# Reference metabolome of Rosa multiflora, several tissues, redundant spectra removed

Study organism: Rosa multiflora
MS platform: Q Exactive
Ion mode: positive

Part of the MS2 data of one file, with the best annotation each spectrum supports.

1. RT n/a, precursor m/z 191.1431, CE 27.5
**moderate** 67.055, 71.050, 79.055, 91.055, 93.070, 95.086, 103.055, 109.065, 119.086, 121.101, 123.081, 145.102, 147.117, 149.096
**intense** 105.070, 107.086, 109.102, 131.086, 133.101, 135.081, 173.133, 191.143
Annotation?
Ion formula C13H19O+; adduct and structure open.
Peak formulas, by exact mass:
191.143 = C13H19O+ (precursor)
173.133 = C13H17+ (loss of H2O)
149.096 = C10H13O+ (loss of C3H6)
147.117 = C11H15+ (loss of C2H4O)
145.102 = C11H13+ (loss of C2H6O)
135.081 = C9H11O+ (loss of C4H8)
133.101 = C10H13+ (loss of C3H6O)
131.086 = C10H11+ (loss of C3H8O)
123.081 = C8H11O+ (loss of C5H8)
121.101 = C9H13+ (loss of C4H6O)
119.086 = C9H11+ (loss of C4H8O)
109.102 = C8H13+ (loss of C5H6O)
109.065 = C7H9O+ (loss of C6H10)
107.086 = C8H11+ (loss of C5H8O)
105.070 = C8H9+ (loss of C5H10O)
103.055 = C8H7+ (loss of C5H12O)
95.086 = C7H11+ (loss of C6H8O)
93.070 = C7H9+ (loss of C6H10O)
91.055 = C7H7+ (loss of C6H12O)
79.055 = C6H7+ (loss of C7H12O)
71.050 = C4H7O+ (loss of C9H12)
67.055 = C5H7+ (loss of C8H12O)
Structure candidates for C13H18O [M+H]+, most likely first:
4-(2,6,6-trimethylcyclohex-2-en-1-ylidene)but-3-en-2-one, CC(=O)C=C=C1C(C)=CCCC1(C)C, p=23%
4-(6,6-dimethyl-2-bicyclo[3.1.1]hept-2-enyl)but-3-en-2-one, CC(=O)C=CC1=CCC2CC1C2(C)C, p=8%
something else, p=69%

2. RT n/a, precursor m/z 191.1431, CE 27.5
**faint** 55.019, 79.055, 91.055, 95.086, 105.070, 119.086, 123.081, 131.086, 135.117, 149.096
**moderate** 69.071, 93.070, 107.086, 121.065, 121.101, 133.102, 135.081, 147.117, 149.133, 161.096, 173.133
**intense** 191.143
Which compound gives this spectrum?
Ion formula C13H19O+; adduct and structure open.
Peak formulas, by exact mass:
191.143 = C13H19O+ (precursor)
173.133 = C13H17+ (loss of H2O)
161.096 = C11H13O+ (loss of C2H6)
149.133 = C11H17+ (loss of C2H2O)
149.096 = C10H13O+ (loss of C3H6)
147.117 = C11H15+ (loss of C2H4O)
135.117 = C10H15+ (loss of C3H4O)
135.081 = C9H11O+ (loss of C4H8)
133.102 = C10H13+ (loss of C3H6O)
131.086 = C10H11+ (loss of C3H8O)
123.081 = C8H11O+ (loss of C5H8)
121.101 = C9H13+ (loss of C4H6O)
121.065 = C8H9O+ (loss of C5H10)
119.086 = C9H11+ (loss of C4H8O)
107.086 = C8H11+ (loss of C5H8O)
105.070 = C8H9+ (loss of C5H10O)
95.086 = C7H11+ (loss of C6H8O)
93.070 = C7H9+ (loss of C6H10O)
91.055 = C7H7+ (loss of C6H12O)
79.055 = C6H7+ (loss of C7H12O)
69.071 = C5H9+ (loss of C8H10O)
55.019 = C3H3O+ (loss of C10H16)
Structure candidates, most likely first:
4-[(E)-but-2-enylidene]-3,5,5-trimethylcyclohex-2-en-1-one, CC=CC=C1C(C)=CC(=O)CC1(C)C as [M+H]+, p=6%
4-Oxo-.beta.-isodamascol, C=C(C)C(O)C1=C(C)C(=O)CCC1(C)C as [M+H-H2O]+, p=4%
CC12C=CC(=O)CC1C(C)(C)C(O)CC2 as [M+H-H2O]+, p=3%
something else, p=87%

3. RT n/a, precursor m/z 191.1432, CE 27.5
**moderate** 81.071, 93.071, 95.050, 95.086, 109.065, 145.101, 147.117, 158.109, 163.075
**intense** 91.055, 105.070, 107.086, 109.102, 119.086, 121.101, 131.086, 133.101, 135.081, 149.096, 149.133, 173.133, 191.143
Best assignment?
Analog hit: 1-methyl-4-(6-methylhept-5-en-2-yl)-2,3-dioxabicyclo[2.2.2]oct-5-ene | CC(C)=CCCC(C)C12C=CC(C)(CC1)OO2 | [M+H-H2O]+ | delta -28.0313 | -C2H4. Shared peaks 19, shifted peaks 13. That gives C13H19O+. The link is tentative.
Peak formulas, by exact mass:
191.143 = C13H19O+ (precursor)
173.133 = C13H17+ (loss of H2O)
149.133 = C11H17+ (loss of C2H2O)
149.096 = C10H13O+ (loss of C3H6)
147.117 = C11H15+ (loss of C2H4O)
145.101 = C11H13+ (loss of C2H6O)
135.081 = C9H11O+ (loss of C4H8)
133.101 = C10H13+ (loss of C3H6O)
131.086 = C10H11+ (loss of C3H8O)
121.101 = C9H13+ (loss of C4H6O)
119.086 = C9H11+ (loss of C4H8O)
109.102 = C8H13+ (loss of C5H6O)
109.065 = C7H9O+ (loss of C6H10)
107.086 = C8H11+ (loss of C5H8O)
105.070 = C8H9+ (loss of C5H10O)
95.086 = C7H11+ (loss of C6H8O)
95.050 = C6H7O+ (loss of C7H12)
93.071 = C7H9+ (loss of C6H10O)
91.055 = C7H7+ (loss of C6H12O)
81.071 = C6H9+ (loss of C7H10O)

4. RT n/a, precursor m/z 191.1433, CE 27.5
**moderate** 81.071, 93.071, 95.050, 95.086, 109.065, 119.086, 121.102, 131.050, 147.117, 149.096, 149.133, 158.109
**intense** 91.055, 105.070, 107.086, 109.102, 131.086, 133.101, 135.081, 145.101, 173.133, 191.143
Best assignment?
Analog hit: 1-methyl-4-(6-methylhept-5-en-2-yl)-2,3-dioxabicyclo[2.2.2]oct-5-ene | CC(C)=CCCC(C)C12C=CC(C)(CC1)OO2 | [M+H-H2O]+ | delta -28.0313 | -C2H4. 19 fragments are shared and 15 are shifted. That gives C13H19O+. The link is tentative.
Peak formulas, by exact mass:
191.143 = C13H19O+ (precursor)
173.133 = C13H17+ (loss of H2O)
149.133 = C11H17+ (loss of C2H2O)
149.096 = C10H13O+ (loss of C3H6)
147.117 = C11H15+ (loss of C2H4O)
145.101 = C11H13+ (loss of C2H6O)
135.081 = C9H11O+ (loss of C4H8)
133.101 = C10H13+ (loss of C3H6O)
131.086 = C10H11+ (loss of C3H8O)
121.102 = C9H13+ (loss of C4H6O)
119.086 = C9H11+ (loss of C4H8O)
109.102 = C8H13+ (loss of C5H6O)
109.065 = C7H9O+ (loss of C6H10)
107.086 = C8H11+ (loss of C5H8O)
105.070 = C8H9+ (loss of C5H10O)
95.086 = C7H11+ (loss of C6H8O)
95.050 = C6H7O+ (loss of C7H12)
93.071 = C7H9+ (loss of C6H10O)
91.055 = C7H7+ (loss of C6H12O)
81.071 = C6H9+ (loss of C7H10O)

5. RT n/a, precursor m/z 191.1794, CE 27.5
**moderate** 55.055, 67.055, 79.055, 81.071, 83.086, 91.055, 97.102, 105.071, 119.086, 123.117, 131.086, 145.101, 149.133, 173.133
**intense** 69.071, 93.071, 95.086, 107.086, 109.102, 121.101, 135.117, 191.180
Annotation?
Ion formula C14H23+; adduct and structure open.
Peak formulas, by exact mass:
191.180 = C14H23+ (precursor)
149.133 = C11H17+ (loss of C3H6)
135.117 = C10H15+ (loss of C4H8)
123.117 = C9H15+ (loss of C5H8)
121.101 = C9H13+ (loss of C5H10)
119.086 = C9H11+ (loss of C5H12)
109.102 = C8H13+ (loss of C6H10)
107.086 = C8H11+ (loss of C6H12)
105.071 = C8H9+ (loss of C6H14)
97.102 = C7H13+ (loss of C7H10)
95.086 = C7H11+ (loss of C7H12)
93.071 = C7H9+ (loss of C7H14)
91.055 = C7H7+ (loss of C7H16)
83.086 = C6H11+ (loss of C8H12)
81.071 = C6H9+ (loss of C8H14)
79.055 = C6H7+ (loss of C8H16)
69.071 = C5H9+ (loss of C9H14)
67.055 = C5H7+ (loss of C9H16)
55.055 = C4H7+ (loss of C10H16)

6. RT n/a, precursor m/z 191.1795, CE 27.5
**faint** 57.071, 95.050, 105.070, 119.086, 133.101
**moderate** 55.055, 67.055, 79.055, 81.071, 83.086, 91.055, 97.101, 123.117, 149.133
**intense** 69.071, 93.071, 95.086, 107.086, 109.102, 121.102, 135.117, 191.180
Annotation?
Ion formula C14H23+; adduct and structure open.
Peak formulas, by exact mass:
191.180 = C14H23+ (precursor)
149.133 = C11H17+ (loss of C3H6)
135.117 = C10H15+ (loss of C4H8)
133.101 = C10H13+ (loss of C4H10)
123.117 = C9H15+ (loss of C5H8)
121.102 = C9H13+ (loss of C5H10)
119.086 = C9H11+ (loss of C5H12)
109.102 = C8H13+ (loss of C6H10)
107.086 = C8H11+ (loss of C6H12)
105.070 = C8H9+ (loss of C6H14)
97.101 = C7H13+ (loss of C7H10)
95.086 = C7H11+ (loss of C7H12)
93.071 = C7H9+ (loss of C7H14)
91.055 = C7H7+ (loss of C7H16)
83.086 = C6H11+ (loss of C8H12)
81.071 = C6H9+ (loss of C8H14)
79.055 = C6H7+ (loss of C8H16)
69.071 = C5H9+ (loss of C9H14)
67.055 = C5H7+ (loss of C9H16)
57.071 = C4H9+ (loss of C10H14)
55.055 = C4H7+ (loss of C10H16)

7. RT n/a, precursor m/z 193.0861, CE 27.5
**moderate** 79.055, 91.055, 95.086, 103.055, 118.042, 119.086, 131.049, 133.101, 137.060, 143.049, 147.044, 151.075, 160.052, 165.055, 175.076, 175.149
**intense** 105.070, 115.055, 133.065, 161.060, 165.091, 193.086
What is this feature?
Ion formula C11H13O3+; adduct and structure open.
Peak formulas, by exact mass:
193.086 = C11H13O3+ (precursor)
175.076 = C11H11O2+ (loss of H2O)
165.091 = C10H13O2+ (loss of CO)
165.055 = C9H9O3+ (loss of C2H4)
161.060 = C10H9O2+ (loss of CH4O)
160.052 = C10H8O2+•
151.075 = C9H11O2+ (loss of C2H2O)
147.044 = C9H7O2+ (loss of C2H6O)
143.049 = C10H7O+ (loss of CH6O2)
137.060 = C8H9O2+ (loss of C3H4O)
133.065 = C9H9O+ (loss of C2H4O2)
131.049 = C9H7O+ (loss of C2H6O2)
119.086 = C9H11+ (loss of C2H2O3)
115.055 = C9H7+ (loss of C2H6O3)
105.070 = C8H9+ (loss of C3H4O3)
103.055 = C8H7+ (loss of C3H6O3)
95.086 = C7H11+ (loss of C4H2O3)
91.055 = C7H7+ (loss of C4H6O3)
79.055 = C6H7+ (loss of C5H6O3)

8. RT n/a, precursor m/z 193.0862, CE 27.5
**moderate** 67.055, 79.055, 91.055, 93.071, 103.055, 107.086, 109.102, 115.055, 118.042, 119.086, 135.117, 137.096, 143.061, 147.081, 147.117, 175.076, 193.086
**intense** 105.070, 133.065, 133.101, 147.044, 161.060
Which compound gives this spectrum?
Ion formula C11H13O3+; adduct and structure open.
Peak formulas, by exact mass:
193.086 = C11H13O3+ (precursor)
175.076 = C11H11O2+ (loss of H2O)
161.060 = C10H9O2+ (loss of CH4O)
147.081 = C10H11O+ (loss of CH2O2)
147.044 = C9H7O2+ (loss of C2H6O)
137.096 = C9H13O+ (loss of C2O2)
133.065 = C9H9O+ (loss of C2H4O2)
119.086 = C9H11+ (loss of C2H2O3)
115.055 = C9H7+ (loss of C2H6O3)
109.102 = C8H13+ (loss of C3O3)
107.086 = C8H11+ (loss of C3H2O3)
105.070 = C8H9+ (loss of C3H4O3)
103.055 = C8H7+ (loss of C3H6O3)
93.071 = C7H9+ (loss of C4H4O3)
91.055 = C7H7+ (loss of C4H6O3)
79.055 = C6H7+ (loss of C5H6O3)
67.055 = C5H7+ (loss of C6H6O3)

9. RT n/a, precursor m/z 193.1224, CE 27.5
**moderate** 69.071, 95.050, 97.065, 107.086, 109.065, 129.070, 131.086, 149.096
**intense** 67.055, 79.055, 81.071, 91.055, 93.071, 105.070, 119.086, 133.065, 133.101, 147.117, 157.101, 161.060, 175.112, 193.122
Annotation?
Ion formula C12H17O2+; adduct and structure open.
Peak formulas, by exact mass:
193.122 = C12H17O2+ (precursor)
175.112 = C12H15O+ (loss of H2O)
157.101 = C12H13+ (loss of 2 H2O)
149.096 = C10H13O+ (loss of C2H4O)
147.117 = C11H15+ (loss of CH2O2)
133.101 = C10H13+ (loss of C2H4O2)
133.065 = C9H9O+ (loss of C3H8O)
131.086 = C10H11+ (loss of C2H6O2)
129.070 = C10H9+ (loss of C2H8O2)
119.086 = C9H11+ (loss of C3H6O2)
109.065 = C7H9O+ (loss of C5H8O)
107.086 = C8H11+ (loss of C4H6O2)
105.070 = C8H9+ (loss of C4H8O2)
97.065 = C6H9O+ (loss of C6H8O)
95.050 = C6H7O+ (loss of C6H10O)
93.071 = C7H9+ (loss of C5H8O2)
91.055 = C7H7+ (loss of C5H10O2)
81.071 = C6H9+ (loss of C6H8O2)
79.055 = C6H7+ (loss of C6H10O2)
69.071 = C5H9+ (loss of C7H8O2)
67.055 = C5H7+ (loss of C7H10O2)

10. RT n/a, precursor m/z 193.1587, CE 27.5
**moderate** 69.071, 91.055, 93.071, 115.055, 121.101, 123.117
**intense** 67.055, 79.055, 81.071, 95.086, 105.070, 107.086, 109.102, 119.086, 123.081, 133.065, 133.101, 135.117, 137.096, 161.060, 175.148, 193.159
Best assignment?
Ion formula C13H21O+; adduct and structure open.
Peak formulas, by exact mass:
193.159 = C13H21O+ (precursor)
175.148 = C13H19+ (loss of H2O)
137.096 = C9H13O+ (loss of C4H8)
135.117 = C10H15+ (loss of C3H6O)
133.101 = C10H13+ (loss of C3H8O)
123.117 = C9H15+ (loss of C4H6O)
123.081 = C8H11O+ (loss of C5H10)
121.101 = C9H13+ (loss of C4H8O)
119.086 = C9H11+ (loss of C4H10O)
109.102 = C8H13+ (loss of C5H8O)
107.086 = C8H11+ (loss of C5H10O)
105.070 = C8H9+ (loss of C5H12O)
95.086 = C7H11+ (loss of C6H10O)
93.071 = C7H9+ (loss of C6H12O)
91.055 = C7H7+ (loss of C6H14O)
81.071 = C6H9+ (loss of C7H12O)
79.055 = C6H7+ (loss of C7H14O)
69.071 = C5H9+ (loss of C8H12O)
67.055 = C5H7+ (loss of C8H14O)

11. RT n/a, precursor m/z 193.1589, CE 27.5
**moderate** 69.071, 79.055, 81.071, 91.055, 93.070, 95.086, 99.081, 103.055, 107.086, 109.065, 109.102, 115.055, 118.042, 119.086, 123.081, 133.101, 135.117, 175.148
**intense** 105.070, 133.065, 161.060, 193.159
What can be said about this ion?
Ion formula C13H21O+; adduct and structure open.
Peak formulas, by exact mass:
193.159 = C13H21O+ (precursor)
175.148 = C13H19+ (loss of H2O)
135.117 = C10H15+ (loss of C3H6O)
133.101 = C10H13+ (loss of C3H8O)
123.081 = C8H11O+ (loss of C5H10)
119.086 = C9H11+ (loss of C4H10O)
109.102 = C8H13+ (loss of C5H8O)
109.065 = C7H9O+ (loss of C6H12)
107.086 = C8H11+ (loss of C5H10O)
105.070 = C8H9+ (loss of C5H12O)
103.055 = C8H7+ (loss of C5H14O)
99.081 = C6H11O+ (loss of C7H10)
95.086 = C7H11+ (loss of C6H10O)
93.070 = C7H9+ (loss of C6H12O)
91.055 = C7H7+ (loss of C6H14O)
81.071 = C6H9+ (loss of C7H12O)
79.055 = C6H7+ (loss of C7H14O)
69.071 = C5H9+ (loss of C8H12O)

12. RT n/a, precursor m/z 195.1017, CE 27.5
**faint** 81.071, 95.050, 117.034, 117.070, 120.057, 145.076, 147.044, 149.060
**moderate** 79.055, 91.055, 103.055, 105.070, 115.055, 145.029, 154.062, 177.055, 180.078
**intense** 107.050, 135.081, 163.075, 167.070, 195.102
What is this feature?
Ion formula C11H15O3+; adduct and structure open.
Peak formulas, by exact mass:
195.102 = C11H15O3+ (precursor)
167.070 = C9H11O3+ (loss of C2H4)
163.075 = C10H11O2+ (loss of CH4O)
135.081 = C9H11O+ (loss of C2H4O2)
117.034 = C8H5O+ (loss of C3H10O2)
115.055 = C9H7+ (loss of C2H8O3)
107.050 = C7H7O+ (loss of C4H8O2)
105.070 = C8H9+ (loss of C3H6O3)
103.055 = C8H7+ (loss of C3H8O3)
91.055 = C7H7+ (loss of C4H8O3)
79.055 = C6H7+ (loss of C5H8O3)
Structure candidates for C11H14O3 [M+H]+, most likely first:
2,6-Dimethoxy-4-(1-propenyl)phenol, CC=Cc1cc(OC)c(O)c(OC)c1, p=15%
something else, p=85%

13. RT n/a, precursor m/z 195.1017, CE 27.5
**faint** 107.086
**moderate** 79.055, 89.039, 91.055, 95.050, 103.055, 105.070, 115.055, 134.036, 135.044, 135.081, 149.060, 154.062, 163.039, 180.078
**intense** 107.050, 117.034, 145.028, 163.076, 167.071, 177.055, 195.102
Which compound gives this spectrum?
Likely formula C11H14O3 ([M+H]+, ion C11H15O3+).
Peak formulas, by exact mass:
195.102 = C11H15O3+ (precursor)
167.071 = C9H11O3+ (loss of C2H4)
163.076 = C10H11O2+ (loss of CH4O)
149.060 = C9H9O2+ (loss of C2H6O)
135.081 = C9H11O+ (loss of C2H4O2)
135.044 = C8H7O2+ (loss of C3H8O)
117.034 = C8H5O+ (loss of C3H10O2)
115.055 = C9H7+ (loss of C2H8O3)
107.086 = C8H11+ (loss of C3H4O3)
107.050 = C7H7O+ (loss of C4H8O2)
105.070 = C8H9+ (loss of C3H6O3)
103.055 = C8H7+ (loss of C3H8O3)
95.050 = C6H7O+ (loss of C5H8O2)
91.055 = C7H7+ (loss of C4H8O3)
89.039 = C7H5+ (loss of C4H10O3)
79.055 = C6H7+ (loss of C5H8O3)
Structure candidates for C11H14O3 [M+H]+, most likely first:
Methoxyeugenol, C=CCc1cc(OC)c(O)c(OC)c1, p=47%
something else, p=53%

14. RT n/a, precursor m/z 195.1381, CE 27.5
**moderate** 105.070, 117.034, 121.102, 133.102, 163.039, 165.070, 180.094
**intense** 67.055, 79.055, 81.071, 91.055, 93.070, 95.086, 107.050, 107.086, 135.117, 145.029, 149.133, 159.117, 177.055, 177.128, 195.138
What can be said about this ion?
Ion formula C12H19O2+; adduct and structure open.
Peak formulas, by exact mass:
195.138 = C12H19O2+ (precursor)
177.128 = C12H17O+ (loss of H2O)
159.117 = C12H15+ (loss of 2 H2O)
149.133 = C11H17+ (loss of CH2O2)
135.117 = C10H15+ (loss of C2H4O2)
133.102 = C10H13+ (loss of C2H6O2)
121.102 = C9H13+ (loss of C3H6O2)
107.086 = C8H11+ (loss of C4H8O2)
107.050 = C7H7O+ (loss of C5H12O)
105.070 = C8H9+ (loss of C4H10O2)
95.086 = C7H11+ (loss of C5H8O2)
93.070 = C7H9+ (loss of C5H10O2)
91.055 = C7H7+ (loss of C5H12O2)
81.071 = C6H9+ (loss of C6H10O2)
79.055 = C6H7+ (loss of C6H12O2)
67.055 = C5H7+ (loss of C7H12O2)

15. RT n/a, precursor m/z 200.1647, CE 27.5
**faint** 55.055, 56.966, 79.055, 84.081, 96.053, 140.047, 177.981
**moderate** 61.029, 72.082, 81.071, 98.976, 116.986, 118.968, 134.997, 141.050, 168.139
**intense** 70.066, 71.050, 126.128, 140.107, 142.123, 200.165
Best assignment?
Ion formula C11H22NO2+; adduct and structure open.
Peak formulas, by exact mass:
200.165 = C11H22NO2+ (precursor)
168.139 = C10H18NO+ (loss of CH4O)
142.123 = C8H16NO+ (loss of C3H6O)
140.107 = C8H14NO+ (loss of C3H8O)
126.128 = C8H16N+ (loss of C3H6O2)
81.071 = C6H9+ (loss of C5H13NO2)
79.055 = C6H7+ (loss of C5H15NO2)
72.082 = C4H10N+ (loss of C7H12O2)
71.050 = C4H7O+ (loss of C7H15NO)
70.066 = C4H8N+ (loss of C7H14O2)
61.029 = C2H5O2+ (loss of C9H17N)

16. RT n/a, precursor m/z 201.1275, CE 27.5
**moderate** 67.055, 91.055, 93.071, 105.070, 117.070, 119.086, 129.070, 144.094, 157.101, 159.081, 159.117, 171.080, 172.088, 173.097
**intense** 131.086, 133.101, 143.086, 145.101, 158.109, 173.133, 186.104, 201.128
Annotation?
Ion formula C14H17O+; adduct and structure open.
Peak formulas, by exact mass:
201.128 = C14H17O+ (precursor)
186.104 = C13H14O+•
173.133 = C13H17+ (loss of CO)
173.097 = C12H13O+ (loss of C2H4)
172.088 = C12H12O+•
171.080 = C12H11O+ (loss of C2H6)
159.117 = C12H15+ (loss of C2H2O)
159.081 = C11H11O+ (loss of C3H6)
158.109 = C12H14+•
157.101 = C12H13+ (loss of C2H4O)
145.101 = C11H13+ (loss of C3H4O)
144.094 = C11H12+•
143.086 = C11H11+ (loss of C3H6O)
133.101 = C10H13+ (loss of C4H4O)
131.086 = C10H11+ (loss of C4H6O)
129.070 = C10H9+ (loss of C4H8O)
119.086 = C9H11+ (loss of C5H6O)
117.070 = C9H9+ (loss of C5H8O)
105.070 = C8H9+ (loss of C6H8O)
93.071 = C7H9+ (loss of C7H8O)
91.055 = C7H7+ (loss of C7H10O)
67.055 = C5H7+ (loss of C9H10O)

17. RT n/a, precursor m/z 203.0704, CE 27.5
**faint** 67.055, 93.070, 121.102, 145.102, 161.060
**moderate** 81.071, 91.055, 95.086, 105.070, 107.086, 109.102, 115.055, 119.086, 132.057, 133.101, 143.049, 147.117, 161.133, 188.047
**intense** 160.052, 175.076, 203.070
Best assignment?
Ion formula C12H11O3+; adduct and structure open.
Peak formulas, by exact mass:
203.070 = C12H11O3+ (precursor)
188.047 = C11H8O3+•
175.076 = C11H11O2+ (loss of CO)
161.060 = C10H9O2+ (loss of C2H2O)
160.052 = C10H8O2+•
143.049 = C10H7O+ (loss of C2H4O2)
132.057 = C9H8O+•
119.086 = C9H11+ (loss of C3O3)
115.055 = C9H7+ (loss of C3H4O3)
105.070 = C8H9+ (loss of C4H2O3)
91.055 = C7H7+ (loss of C5H4O3)
67.055 = C5H7+ (loss of C7H4O3)

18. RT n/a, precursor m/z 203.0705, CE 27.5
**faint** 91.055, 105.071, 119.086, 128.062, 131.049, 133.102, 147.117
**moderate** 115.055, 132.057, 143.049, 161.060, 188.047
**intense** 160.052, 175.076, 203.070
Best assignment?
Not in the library, but it fragments like 4-Methoxy-1-Naphthaldehyde (COc1ccc(C=O)c2ccccc12) offset by +15.9949 = +O. (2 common, 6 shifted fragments) Likely C12H10O3, observed as [M+H]+. Suggests an extra oxygen (hydroxylated or oxidized form). The scaffold is a hypothesis.
Peak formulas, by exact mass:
203.070 = C12H11O3+ (precursor)
175.076 = C11H11O2+ (loss of CO)
161.060 = C10H9O2+ (loss of C2H2O)
160.052 = C10H8O2+•
143.049 = C10H7O+ (loss of C2H4O2)
132.057 = C9H8O+•
131.049 = C9H7O+ (loss of C3H4O2)
115.055 = C9H7+ (loss of C3H4O3)

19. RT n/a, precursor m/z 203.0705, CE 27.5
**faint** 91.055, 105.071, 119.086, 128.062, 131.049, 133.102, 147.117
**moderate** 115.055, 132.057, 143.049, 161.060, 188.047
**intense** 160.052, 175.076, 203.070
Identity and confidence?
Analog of 4-Methoxy-1-Naphthaldehyde (COc1ccc(C=O)c2ccccc12); mass difference +15.9949, +O. 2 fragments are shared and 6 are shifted. That gives C12H10O3 ([M+H]+). Most simply an extra oxygen (hydroxylated or oxidized form), position undetermined. Treat the relationship as a lead only.
Peak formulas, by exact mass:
203.070 = C12H11O3+ (precursor)
175.076 = C11H11O2+ (loss of CO)
161.060 = C10H9O2+ (loss of C2H2O)
160.052 = C10H8O2+•
143.049 = C10H7O+ (loss of C2H4O2)
132.057 = C9H8O+•
131.049 = C9H7O+ (loss of C3H4O2)
115.055 = C9H7+ (loss of C3H4O3)

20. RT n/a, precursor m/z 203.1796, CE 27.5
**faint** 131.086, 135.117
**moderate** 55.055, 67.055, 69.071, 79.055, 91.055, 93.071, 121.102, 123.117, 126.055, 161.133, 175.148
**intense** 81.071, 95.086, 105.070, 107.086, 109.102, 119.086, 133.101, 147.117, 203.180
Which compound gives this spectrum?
Ion formula C15H23+; adduct and structure open.
Peak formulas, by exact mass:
203.180 = C15H23+ (precursor)
175.148 = C13H19+ (loss of C2H4)
161.133 = C12H17+ (loss of C3H6)
147.117 = C11H15+ (loss of C4H8)
135.117 = C10H15+ (loss of C5H8)
133.101 = C10H13+ (loss of C5H10)
131.086 = C10H11+ (loss of C5H12)
123.117 = C9H15+ (loss of C6H8)
121.102 = C9H13+ (loss of C6H10)
119.086 = C9H11+ (loss of C6H12)
109.102 = C8H13+ (loss of C7H10)
107.086 = C8H11+ (loss of C7H12)
105.070 = C8H9+ (loss of C7H14)
95.086 = C7H11+ (loss of C8H12)
93.071 = C7H9+ (loss of C8H14)
91.055 = C7H7+ (loss of C8H16)
81.071 = C6H9+ (loss of C9H14)
79.055 = C6H7+ (loss of C9H16)
69.071 = C5H9+ (loss of C10H14)
67.055 = C5H7+ (loss of C10H16)
55.055 = C4H7+ (loss of C11H16)

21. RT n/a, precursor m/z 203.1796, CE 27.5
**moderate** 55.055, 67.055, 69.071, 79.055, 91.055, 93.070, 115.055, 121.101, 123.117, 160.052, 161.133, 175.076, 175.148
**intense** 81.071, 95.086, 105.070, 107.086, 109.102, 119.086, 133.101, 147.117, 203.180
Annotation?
Ion formula C15H23+; adduct and structure open.
Peak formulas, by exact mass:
203.180 = C15H23+ (precursor)
175.148 = C13H19+ (loss of C2H4)
161.133 = C12H17+ (loss of C3H6)
147.117 = C11H15+ (loss of C4H8)
133.101 = C10H13+ (loss of C5H10)
123.117 = C9H15+ (loss of C6H8)
121.101 = C9H13+ (loss of C6H10)
119.086 = C9H11+ (loss of C6H12)
109.102 = C8H13+ (loss of C7H10)
107.086 = C8H11+ (loss of C7H12)
105.070 = C8H9+ (loss of C7H14)
95.086 = C7H11+ (loss of C8H12)
93.070 = C7H9+ (loss of C8H14)
91.055 = C7H7+ (loss of C8H16)
81.071 = C6H9+ (loss of C9H14)
79.055 = C6H7+ (loss of C9H16)
69.071 = C5H9+ (loss of C10H14)
67.055 = C5H7+ (loss of C10H16)
55.055 = C4H7+ (loss of C11H16)

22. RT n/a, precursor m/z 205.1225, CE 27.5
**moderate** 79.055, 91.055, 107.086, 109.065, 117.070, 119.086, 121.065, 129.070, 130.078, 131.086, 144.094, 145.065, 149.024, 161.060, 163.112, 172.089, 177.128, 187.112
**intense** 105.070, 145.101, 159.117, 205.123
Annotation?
Ion formula C13H17O2+; adduct and structure open.
Peak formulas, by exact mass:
205.123 = C13H17O2+ (precursor)
187.112 = C13H15O+ (loss of H2O)
177.128 = C12H17O+ (loss of CO)
163.112 = C11H15O+ (loss of C2H2O)
161.060 = C10H9O2+ (loss of C3H8)
159.117 = C12H15+ (loss of CH2O2)
145.101 = C11H13+ (loss of C2H4O2)
145.065 = C10H9O+ (loss of C3H8O)
131.086 = C10H11+ (loss of C3H6O2)
129.070 = C10H9+ (loss of C3H8O2)
121.065 = C8H9O+ (loss of C5H8O)
119.086 = C9H11+ (loss of C4H6O2)
117.070 = C9H9+ (loss of C4H8O2)
109.065 = C7H9O+ (loss of C6H8O)
107.086 = C8H11+ (loss of C5H6O2)
105.070 = C8H9+ (loss of C5H8O2)
91.055 = C7H7+ (loss of C6H10O2)
79.055 = C6H7+ (loss of C7H10O2)

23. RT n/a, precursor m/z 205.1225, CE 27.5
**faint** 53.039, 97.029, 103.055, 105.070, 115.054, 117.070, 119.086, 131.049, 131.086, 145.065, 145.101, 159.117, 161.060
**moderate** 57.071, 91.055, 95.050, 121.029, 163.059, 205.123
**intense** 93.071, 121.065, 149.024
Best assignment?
Ion formula C13H17O2+; adduct and structure open.
Peak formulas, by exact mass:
205.123 = C13H17O2+ (precursor)
159.117 = C12H15+ (loss of CH2O2)
121.065 = C8H9O+ (loss of C5H8O)
121.029 = C7H5O2+ (loss of C6H12)
117.070 = C9H9+ (loss of C4H8O2)
103.055 = C8H7+ (loss of C5H10O2)
97.029 = C5H5O2+ (loss of C8H12)
95.050 = C6H7O+ (loss of C7H10O)
93.071 = C7H9+ (loss of C6H8O2)
91.055 = C7H7+ (loss of C6H10O2)
57.071 = C4H9+ (loss of C9H8O2)
53.039 = C4H5+ (loss of C9H12O2)

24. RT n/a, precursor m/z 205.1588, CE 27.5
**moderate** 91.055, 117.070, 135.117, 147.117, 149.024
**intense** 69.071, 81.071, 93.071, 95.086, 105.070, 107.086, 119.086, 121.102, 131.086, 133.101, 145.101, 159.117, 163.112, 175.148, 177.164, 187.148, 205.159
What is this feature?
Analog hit: 5-hydroxyculmorin | CC1(C)C(O)CCC2(C)C3C(O)CC2(C)C(O)C31 | [M+H-2H2O]+ | delta -14.0157 | -CH2. (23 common, 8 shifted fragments) Ion formula C14H21O+. The formula is firmer than the structure.
Peak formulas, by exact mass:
205.159 = C14H21O+ (precursor)
187.148 = C14H19+ (loss of H2O)
177.164 = C13H21+ (loss of CO)
175.148 = C13H19+ (loss of CH2O)
163.112 = C11H15O+ (loss of C3H6)
159.117 = C12H15+ (loss of C2H6O)
147.117 = C11H15+ (loss of C3H6O)
145.101 = C11H13+ (loss of C3H8O)
135.117 = C10H15+ (loss of C4H6O)
133.101 = C10H13+ (loss of C4H8O)
131.086 = C10H11+ (loss of C4H10O)
121.102 = C9H13+ (loss of C5H8O)
119.086 = C9H11+ (loss of C5H10O)
117.070 = C9H9+ (loss of C5H12O)
107.086 = C8H11+ (loss of C6H10O)
105.070 = C8H9+ (loss of C6H12O)
95.086 = C7H11+ (loss of C7H10O)
93.071 = C7H9+ (loss of C7H12O)
91.055 = C7H7+ (loss of C7H14O)
81.071 = C6H9+ (loss of C8H12O)
69.071 = C5H9+ (loss of C9H12O)

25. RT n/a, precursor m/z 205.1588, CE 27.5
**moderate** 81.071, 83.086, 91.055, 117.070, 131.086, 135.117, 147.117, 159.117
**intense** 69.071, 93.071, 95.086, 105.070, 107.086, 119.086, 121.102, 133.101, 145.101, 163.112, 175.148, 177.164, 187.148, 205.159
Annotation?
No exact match. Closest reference: 5-hydroxyculmorin, CC1(C)C(O)CCC2(C)C3C(O)CC2(C)C(O)C31 ([M+H-2H2O]+ 219.1743), shifted by -14.0157 (-CH2). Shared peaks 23, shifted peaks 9. Ion formula C14H21O+. The scaffold is a hypothesis.
Peak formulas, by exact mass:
205.159 = C14H21O+ (precursor)
187.148 = C14H19+ (loss of H2O)
177.164 = C13H21+ (loss of CO)
175.148 = C13H19+ (loss of CH2O)
163.112 = C11H15O+ (loss of C3H6)
159.117 = C12H15+ (loss of C2H6O)
147.117 = C11H15+ (loss of C3H6O)
145.101 = C11H13+ (loss of C3H8O)
135.117 = C10H15+ (loss of C4H6O)
133.101 = C10H13+ (loss of C4H8O)
131.086 = C10H11+ (loss of C4H10O)
121.102 = C9H13+ (loss of C5H8O)
119.086 = C9H11+ (loss of C5H10O)
117.070 = C9H9+ (loss of C5H12O)
107.086 = C8H11+ (loss of C6H10O)
105.070 = C8H9+ (loss of C6H12O)
95.086 = C7H11+ (loss of C7H10O)
93.071 = C7H9+ (loss of C7H12O)
91.055 = C7H7+ (loss of C7H14O)
83.086 = C6H11+ (loss of C8H10O)
81.071 = C6H9+ (loss of C8H12O)
69.071 = C5H9+ (loss of C9H12O)
